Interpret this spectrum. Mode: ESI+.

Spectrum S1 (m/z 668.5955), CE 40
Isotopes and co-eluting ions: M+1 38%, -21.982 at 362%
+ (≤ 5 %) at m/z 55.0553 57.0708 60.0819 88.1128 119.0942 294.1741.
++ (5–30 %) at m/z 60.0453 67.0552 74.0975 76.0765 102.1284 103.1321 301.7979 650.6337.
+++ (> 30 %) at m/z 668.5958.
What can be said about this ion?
Lipid Cer 42:3;O2 (C42H79NO3, [M+Na]+); chains and positions are not fixed. This ion alone may not settle the call. It comes off at 7.4 min.
Peak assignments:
668.5958 precursor
102.1284 C6H16N+
88.1128 C5H14N+
76.0765 C3H10NO+
74.0975 C4H12N+
67.0552 C5H7+
60.0819 C3H10N+
60.0453 C2H6NO+
57.0708 C4H9+
55.0553 C4H7+

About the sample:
Species: Homo sapiens; Rickettsia parkeri
MS platform: Thermo Q Exactive HF hybrid Orbitrap
Strain: A549
Material: A549 cells
Treatment: Rickettsia parkeri infection
Time: 4 days
Data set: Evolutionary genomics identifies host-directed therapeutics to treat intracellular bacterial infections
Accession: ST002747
